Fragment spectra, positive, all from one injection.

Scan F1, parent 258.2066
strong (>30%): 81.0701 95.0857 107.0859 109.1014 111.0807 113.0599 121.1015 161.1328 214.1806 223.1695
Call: Ion formula C14H28NO3+; adduct and structure open. (p = 1.00). RT = 207 s.
Annotated peaks: 81.0701: C6H9+ | 95.0857: C7H11+ | 107.0859: C8H11+ | 109.1014: C8H13+ | 111.0807: C7H11O+ | 113.0599: C6H9O2+ | 121.1015: C9H13+ | 161.1328: C12H17+ (C2H11NO3 lost) | 214.1806: C12H24NO2+ (C2H4O lost) | 223.1695: C14H23O2+ (H2O + NH3 lost)

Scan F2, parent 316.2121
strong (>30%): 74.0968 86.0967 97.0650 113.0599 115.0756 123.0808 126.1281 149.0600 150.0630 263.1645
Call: Tentative composition C16H30NO5+. (p = 0.81). RT = 210 s.
Annotated peaks: 74.0968: C4H12N+ | 86.0967: C5H12N+ | 97.0650: C6H9O+ | 113.0599: C6H9O2+ | 115.0756: C6H11O2+ | 126.1281: C8H16N+ | 149.0600: C9H9O2+ | 263.1645: C16H23O3+ (2 H2O + NH3 lost)

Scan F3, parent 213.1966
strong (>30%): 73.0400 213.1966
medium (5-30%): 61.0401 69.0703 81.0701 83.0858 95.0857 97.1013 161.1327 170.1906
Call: Ion formula C12H25N2O+; adduct and structure open. (p = 0.98). RT = 220 s.
Annotated peaks: 69.0703: C5H9+ | 73.0400: C2H5N2O+ | 81.0701: C6H9+ | 83.0858: C6H11+ | 95.0857: C7H11+ | 97.1013: C7H13+ | 170.1906: C11H24N+ (HNCO lost) | 213.1966: C12H25N2O+ precursor

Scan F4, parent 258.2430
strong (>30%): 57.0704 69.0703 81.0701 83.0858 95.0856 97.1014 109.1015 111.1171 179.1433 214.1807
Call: Ion formula C15H32NO2+; adduct and structure open. (p = 1.00). RT = 221 s.
Annotated peaks: 57.0704: C4H9+ | 69.0703: C5H9+ | 81.0701: C6H9+ | 83.0858: C6H11+ | 95.0856: C7H11+ | 97.1014: C7H13+ | 109.1015: C8H13+ | 111.1171: C8H15+ | 214.1807: C12H24NO2+ (C3H8 lost)

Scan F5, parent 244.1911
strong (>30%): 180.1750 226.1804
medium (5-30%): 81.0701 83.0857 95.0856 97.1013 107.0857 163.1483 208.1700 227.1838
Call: Ion C13H26NO3+, likely [M+H]+ of C13H25NO3; structure open. Likely class: Fatty Acyls. (p = 0.98). RT = 225 s.
Structure candidates for C13H25NO3 [M+H]+, most likely first: 21% 13-amino-13-oxotridecanoic acid, NC(=O)CCCCCCCCCCCC(=O)O (in silico) | 79% other
Annotated peaks: 81.0701: C6H9+ | 83.0857: C6H11+ | 95.0856: C7H11+ | 97.1013: C7H13+ | 107.0857: C8H11+ | 163.1483: C12H19+ (CH7NO3 lost) | 180.1750: C12H22N+ (CH2O2 + H2O lost) | 208.1700: C13H22NO+ (2 H2O lost) | 226.1804: C13H24NO2+ (H2O lost)

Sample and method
Instrument: Q Exactive
Sample: run type: blank
Study: U19 T1000 Serum Untargeted Metabolomics
Tags: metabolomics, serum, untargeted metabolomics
